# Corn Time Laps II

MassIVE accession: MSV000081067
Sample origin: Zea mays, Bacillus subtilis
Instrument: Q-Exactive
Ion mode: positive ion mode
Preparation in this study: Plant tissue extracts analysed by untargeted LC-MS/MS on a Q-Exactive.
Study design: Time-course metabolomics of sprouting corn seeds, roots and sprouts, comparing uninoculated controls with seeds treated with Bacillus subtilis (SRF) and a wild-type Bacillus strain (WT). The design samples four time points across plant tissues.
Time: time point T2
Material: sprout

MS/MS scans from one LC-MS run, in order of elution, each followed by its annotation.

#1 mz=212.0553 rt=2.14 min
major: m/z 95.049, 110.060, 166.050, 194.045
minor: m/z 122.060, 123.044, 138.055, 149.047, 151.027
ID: The ion is C9H10NO5+. Likely class: Benzoxazines. Confidence 1.00.
Peak formulas, by exact mass: 95.049: C6H7O+; 110.060: C6H8NO+; 122.060: C7H8NO+ (loss of C2H2O4); 123.044: C7H7O2+ (loss of C2H3NO3); 138.055: C7H8NO2+ (loss of C2H2O3); 166.050: C8H8NO3+ (loss of CH2O2); 194.045: C9H8NO4+ (loss of H2O)

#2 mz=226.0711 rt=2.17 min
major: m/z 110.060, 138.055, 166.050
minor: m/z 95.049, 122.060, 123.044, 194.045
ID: Formula C10H11NO5, ion [M+H]+. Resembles HDMBOA (COc1ccc2c(c1)OC(O)C(=O)N2OC) but not peak for peak; possibly an isomer.
Peak formulas, by exact mass: 110.060: C6H8NO+; 122.060: C7H8NO+; 138.055: C7H8NO2+ (loss of C3H4O3); 166.050: C8H8NO3+ (loss of C2H4O2)

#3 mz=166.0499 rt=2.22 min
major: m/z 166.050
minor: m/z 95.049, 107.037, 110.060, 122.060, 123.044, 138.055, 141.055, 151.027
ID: Tentative: Coixol (C8H7NO3, [M+H]+), c1(OC)ccc2[nH]c(=O)oc2c1, or a close isomer. Compound class: Benzoxazoles. May be an in-source fragment of 2.
Peak formulas, by exact mass: 95.049: C6H7O+ (loss of C2HNO2); 110.060: C6H8NO+ (loss of C2O2); 122.060: C7H8NO+ (loss of CO2); 123.044: C7H7O2+ (loss of HNCO); 138.055: C7H8NO2+ (loss of CO); 151.027: C7H5NO3+•; 166.050: C8H8NO3+ precursor

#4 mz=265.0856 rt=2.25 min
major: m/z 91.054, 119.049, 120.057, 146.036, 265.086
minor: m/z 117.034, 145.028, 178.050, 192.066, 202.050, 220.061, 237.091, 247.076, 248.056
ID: The ion is C17H13O3+. Confidence 0.98.
Peak formulas, by exact mass: 91.054: C7H7+; 117.034: C8H5O+; 119.049: C8H7O+; 120.057: C8H8O+•; 145.028: C9H5O2+; 146.036: C9H6O2+•; 237.091: C16H13O2+ (loss of CO); 247.076: C17H11O2+ (loss of H2O); 265.086: C17H13O3+ precursor

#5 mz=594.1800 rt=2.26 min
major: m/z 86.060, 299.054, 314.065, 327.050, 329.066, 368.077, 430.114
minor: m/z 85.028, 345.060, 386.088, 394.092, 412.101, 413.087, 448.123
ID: Ion C27H32NO14+, likely [M+H]+ of C27H31NO14; structure open. Confidence 0.96.
Peak formulas, by exact mass: 85.028: C4H5O2+; 86.060: C4H8NO+; 299.054: C16H11O6+; 314.065: C16H12NO6+; 327.050: C17H11O7+; 329.066: C17H13O7+; 345.060: C17H13O8+; 368.077: C19H14NO7+; 386.088: C19H16NO8+; 413.087: C21H17O9+; 430.114: C21H20NO9+; 448.123: C21H22NO10+

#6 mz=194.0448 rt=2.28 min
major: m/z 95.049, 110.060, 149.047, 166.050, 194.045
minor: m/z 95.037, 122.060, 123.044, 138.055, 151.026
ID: The ion is C9H8NO4+. Confidence 1.00.
Peak formulas, by exact mass: 95.049: C6H7O+ (loss of C3HNO3); 110.060: C6H8NO+ (loss of C3O3); 122.060: C7H8NO+ (loss of C2O3); 123.044: C7H7O2+ (loss of C2HNO2); 138.055: C7H8NO2+ (loss of C2O2); 149.047: C8H7NO2+•; 166.050: C8H8NO3+ (loss of CO); 194.045: C9H8NO4+ precursor

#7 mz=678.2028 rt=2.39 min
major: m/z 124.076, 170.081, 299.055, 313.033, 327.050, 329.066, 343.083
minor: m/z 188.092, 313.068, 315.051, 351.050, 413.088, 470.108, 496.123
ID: Ion formula probably C31H36NO16+. Confidence 0.81.
Peak formulas, by exact mass: 124.076: C7H10NO+; 170.081: C8H12NO3+; 188.092: C8H14NO4+; 299.055: C16H11O6+; 313.033: C16H9O7+; 315.051: C16H11O7+; 327.050: C17H11O7+; 329.066: C17H13O7+; 343.083: C18H15O7+; 351.050: C19H11O7+; 413.088: C21H17O9+; 470.108: C23H20NO10+; 496.123: C25H22NO10+

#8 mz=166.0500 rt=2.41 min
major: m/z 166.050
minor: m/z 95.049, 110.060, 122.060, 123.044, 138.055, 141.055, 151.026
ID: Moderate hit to Coixol, COc1ccc2[nH]c(=O)oc2c1; C8H7NO3 as [M+H]+. The formula is firmer than the structure. (Organoheterocyclic compounds / Benzoxazoles).
Peak formulas, by exact mass: 95.049: C6H7O+ (loss of C2HNO2); 110.060: C6H8NO+ (loss of C2O2); 122.060: C7H8NO+ (loss of CO2); 123.044: C7H7O2+ (loss of HNCO); 138.055: C7H8NO2+ (loss of CO); 151.026: C7H5NO3+•; 166.050: C8H8NO3+ precursor
